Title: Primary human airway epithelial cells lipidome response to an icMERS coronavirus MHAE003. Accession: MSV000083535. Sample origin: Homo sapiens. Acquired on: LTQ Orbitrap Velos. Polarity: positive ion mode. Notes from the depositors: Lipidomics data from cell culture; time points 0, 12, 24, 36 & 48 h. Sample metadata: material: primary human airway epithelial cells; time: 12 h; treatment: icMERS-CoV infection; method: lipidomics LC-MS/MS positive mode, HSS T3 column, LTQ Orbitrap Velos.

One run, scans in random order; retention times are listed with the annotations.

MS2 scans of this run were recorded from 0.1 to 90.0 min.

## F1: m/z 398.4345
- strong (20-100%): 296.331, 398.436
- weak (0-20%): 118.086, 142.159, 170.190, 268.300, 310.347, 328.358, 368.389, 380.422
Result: Likely formula C26H55NO ([M+H]+, ion C26H56NO+). It comes off at 50.8 min.
Peak formulas, by exact mass: 142.159 = C9H20N+ | 170.190 = C11H24N+ | 268.300 = C18H38N+ | 296.331 = C20H42N+ | 310.347 = C21H44N+ (C5H12O lost) | 328.358 = C21H46NO+ (C5H10 lost) | 368.389 = C24H50NO+ (C2H6 lost) | 398.436 = precursor

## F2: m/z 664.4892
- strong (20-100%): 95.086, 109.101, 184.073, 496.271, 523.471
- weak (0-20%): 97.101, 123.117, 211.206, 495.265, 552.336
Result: Composition C35H71NO8P+; not identified further. It comes off at 53.1 min.
Peak formulas, by exact mass: 95.086 = C7H11+ | 97.101 = C7H13+ | 109.101 = C8H13+ | 123.117 = C9H15+ | 184.073 = C5H15NO4P+ | 211.206 = C14H27O+ | 523.471 = C33H63O4+

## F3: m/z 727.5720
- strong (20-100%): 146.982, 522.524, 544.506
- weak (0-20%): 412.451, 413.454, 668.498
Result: Likely formula C39H81N2O6P ([M+Na]+, ion C39H81N2NaO6P+). Class: Sphingolipids. It comes off at 53.3 min.
Peak formulas, by exact mass: 146.982 = C2H5NaO4P+ | 522.524 = C34H68NO2+ | 668.498 = C36H72NNaO6P+ (C3H9N lost)

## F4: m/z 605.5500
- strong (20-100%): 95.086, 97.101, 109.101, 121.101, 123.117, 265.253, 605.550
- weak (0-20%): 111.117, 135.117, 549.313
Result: Composition C39H73O4+; not identified further. Class: Glycerolipids. It comes off at 53.5 min.
Peak formulas, by exact mass: 95.086 = C7H11+ | 97.101 = C7H13+ | 109.101 = C8H13+ | 111.117 = C8H15+ | 121.101 = C9H13+ | 123.117 = C9H15+ | 135.117 = C10H15+ | 265.253 = C18H33O+ | 605.550 = precursor

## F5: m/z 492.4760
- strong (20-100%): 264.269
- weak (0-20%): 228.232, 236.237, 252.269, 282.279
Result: [M+H-H2O]+ of Cer 18:1;O2/14:0, C32H63NO3 (rule-based lipid annotation). It comes off at 53.2 min.
Peak formulas, by exact mass: 236.237 = C16H30N+ | 252.269 = C17H34N+ | 264.269 = C18H34N+ | 282.279 = C18H36NO+

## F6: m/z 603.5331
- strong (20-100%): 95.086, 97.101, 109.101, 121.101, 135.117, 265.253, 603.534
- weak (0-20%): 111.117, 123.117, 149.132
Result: Likely formula C39H72O5 ([M+H-H2O]+, ion C39H71O4+). It comes off at 53.2 min.
Peak formulas, by exact mass: 95.086 = C7H11+ | 97.101 = C7H13+ | 109.101 = C8H13+ | 111.117 = C8H15+ | 121.101 = C9H13+ | 123.117 = C9H15+ | 135.117 = C10H15+ | 149.132 = C11H17+ | 265.253 = C18H33O+ | 603.534 = precursor

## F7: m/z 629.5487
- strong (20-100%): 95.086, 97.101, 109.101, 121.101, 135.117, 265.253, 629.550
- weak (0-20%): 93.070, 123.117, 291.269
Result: Best ion formula, uncertain: C41H73O4+. It comes off at 51.9 min.
Peak formulas, by exact mass: 93.070 = C7H9+ | 95.086 = C7H11+ | 97.101 = C7H13+ | 109.101 = C8H13+ | 121.101 = C9H13+ | 123.117 = C9H15+ | 135.117 = C10H15+ | 265.253 = C18H33O+ | 291.269 = C20H35O+ | 629.550 = precursor

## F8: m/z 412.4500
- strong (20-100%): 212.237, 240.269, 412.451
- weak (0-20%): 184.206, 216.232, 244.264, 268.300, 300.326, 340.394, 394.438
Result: Likely formula C27H57NO ([M+H]+, ion C27H58NO+). It comes off at 52.4 min.
Peak formulas, by exact mass: 184.206 = C12H26N+ | 212.237 = C14H30N+ | 216.232 = C13H30NO+ | 240.269 = C16H34N+ | 244.264 = C15H34NO+ | 268.300 = C18H38N+ | 300.326 = C19H42NO+ | 340.394 = C23H50N+ (C4H8O lost) | 412.451 = precursor

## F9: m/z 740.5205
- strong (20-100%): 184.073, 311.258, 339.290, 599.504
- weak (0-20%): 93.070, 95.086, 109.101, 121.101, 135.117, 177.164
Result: Composition C41H75NO8P+; not identified further. Class: Glycerophospholipids. It comes off at 53.9 min.
Peak formulas, by exact mass: 93.070 = C7H9+ | 95.086 = C7H11+ | 109.101 = C8H13+ | 121.101 = C9H13+ | 135.117 = C10H15+ | 177.164 = C13H21+ | 184.073 = C5H15NO4P+ | 311.258 = C19H35O3+ | 339.290 = C21H39O3+ | 599.504 = C39H67O4+

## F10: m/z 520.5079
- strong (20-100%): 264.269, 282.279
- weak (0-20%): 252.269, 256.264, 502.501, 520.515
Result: ceramide; Cer 18:1;O2/16:0; C34H67NO3; [M+H-H2O]+. It comes off at 50.5 min.
Peak formulas, by exact mass: 252.269 = C17H34N+ | 264.269 = C18H34N+ | 282.279 = C18H36NO+ | 520.515 = precursor

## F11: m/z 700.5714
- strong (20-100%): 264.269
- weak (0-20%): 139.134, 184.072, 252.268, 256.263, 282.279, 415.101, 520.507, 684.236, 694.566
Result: [M+H]+ of HexCer 18:1;O2/16:0, C40H77NO8 (rule-based lipid annotation). It comes off at 53.3 min.
Peak formulas, by exact mass: 252.268 = C17H34N+ | 264.269 = C18H34N+ | 282.279 = C18H36NO+

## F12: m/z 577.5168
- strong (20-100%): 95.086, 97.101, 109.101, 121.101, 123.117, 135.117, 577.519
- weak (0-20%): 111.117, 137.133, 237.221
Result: Likely formula C37H70O5 ([M+H-H2O]+, ion C37H69O4+). It comes off at 51.8 min.
Peak formulas, by exact mass: 95.086 = C7H11+ | 97.101 = C7H13+ | 109.101 = C8H13+ | 111.117 = C8H15+ | 121.101 = C9H13+ | 123.117 = C9H15+ | 135.117 = C10H15+ | 137.133 = C10H17+ | 237.221 = C16H29O+ | 577.519 = precursor

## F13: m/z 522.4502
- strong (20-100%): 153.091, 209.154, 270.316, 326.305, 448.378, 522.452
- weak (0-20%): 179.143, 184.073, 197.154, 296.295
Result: Likely formula C32H59NO4 ([M+H]+, ion C32H60NO4+). It comes off at 53.6 min.
Peak formulas, by exact mass: 153.091 = C9H13O2+ | 179.143 = C12H19O+ | 184.073 = C9H12O4+• | 197.154 = C12H21O2+ | 209.154 = C13H21O2+ | 270.316 = C18H40N+ | 296.295 = C19H38NO+ | 326.305 = C20H40NO2+ | 448.378 = C28H50NO3+ (C4H10O lost) | 522.452 = precursor

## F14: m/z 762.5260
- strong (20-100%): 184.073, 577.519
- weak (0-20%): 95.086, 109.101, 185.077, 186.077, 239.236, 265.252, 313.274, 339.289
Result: PS 34:1, C40H76NO10P, [M+H]+; phosphatidylserine by its class-specific fragments. It comes off at 50.7 min.
Peak formulas, by exact mass: 95.086 = C7H11+ | 109.101 = C8H13+ | 239.236 = C16H31O+ | 265.252 = C18H33O+ | 313.274 = C19H37O3+ | 339.289 = C21H39O3+ | 577.519 = C37H69O4+

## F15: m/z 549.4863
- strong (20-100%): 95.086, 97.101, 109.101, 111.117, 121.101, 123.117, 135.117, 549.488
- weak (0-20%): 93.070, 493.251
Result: Likely formula C35H66O5 ([M+H-H2O]+, ion C35H65O4+). It comes off at 53.6 min.
Peak formulas, by exact mass: 93.070 = C7H9+ | 95.086 = C7H11+ | 97.101 = C7H13+ | 109.101 = C8H13+ | 111.117 = C8H15+ | 121.101 = C9H13+ | 123.117 = C9H15+ | 135.117 = C10H15+ | 549.488 = precursor

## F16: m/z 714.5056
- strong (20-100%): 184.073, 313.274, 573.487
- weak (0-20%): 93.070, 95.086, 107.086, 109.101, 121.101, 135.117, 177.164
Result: Composition C39H73NO8P+; not identified further. Class: Glycerophospholipids. It comes off at 53.5 min.
Peak formulas, by exact mass: 93.070 = C7H9+ | 95.086 = C7H11+ | 107.086 = C8H11+ | 109.101 = C8H13+ | 121.101 = C9H13+ | 135.117 = C10H15+ | 177.164 = C13H21+ | 184.073 = C5H15NO4P+ | 313.274 = C19H37O3+ | 573.487 = C37H65O4+

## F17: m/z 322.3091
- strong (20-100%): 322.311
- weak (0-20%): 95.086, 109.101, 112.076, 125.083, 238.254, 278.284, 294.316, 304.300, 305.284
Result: Likely formula C21H39NO ([M+H]+, ion C21H40NO+). It comes off at 51.0 min.
Peak formulas, by exact mass: 95.086 = C7H11+ | 109.101 = C8H13+ | 112.076 = C6H10NO+ | 294.316 = C20H40N+ (CO lost) | 304.300 = C21H38N+ (H2O lost) | 305.284 = C21H37O+ (NH3 lost) | 322.311 = precursor

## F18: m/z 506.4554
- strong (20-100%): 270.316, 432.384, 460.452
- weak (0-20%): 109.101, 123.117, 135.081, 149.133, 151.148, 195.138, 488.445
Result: Likely formula C32H59NO3 ([M+H]+, ion C32H60NO3+). It comes off at 52.1 min.
Peak formulas, by exact mass: 109.101 = C8H13+ | 123.117 = C9H15+ | 135.081 = C9H11O+ | 149.133 = C11H17+ | 151.148 = C11H19+ | 195.138 = C12H19O2+ | 270.316 = C18H40N+ | 432.384 = C28H50NO2+ (C4H10O lost) | 460.452 = C31H58NO+ (CH2O2 lost) | 488.445 = C32H58NO2+ (H2O lost)

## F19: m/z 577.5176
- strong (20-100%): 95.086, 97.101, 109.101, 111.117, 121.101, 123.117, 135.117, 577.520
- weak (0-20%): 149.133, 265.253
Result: Composition C37H69O4+; not identified further. It comes off at 52.9 min.
Peak formulas, by exact mass: 95.086 = C7H11+ | 97.101 = C7H13+ | 109.101 = C8H13+ | 111.117 = C8H15+ | 121.101 = C9H13+ | 123.117 = C9H15+ | 135.117 = C10H15+ | 149.133 = C11H17+ | 265.253 = C18H33O+ | 577.520 = precursor
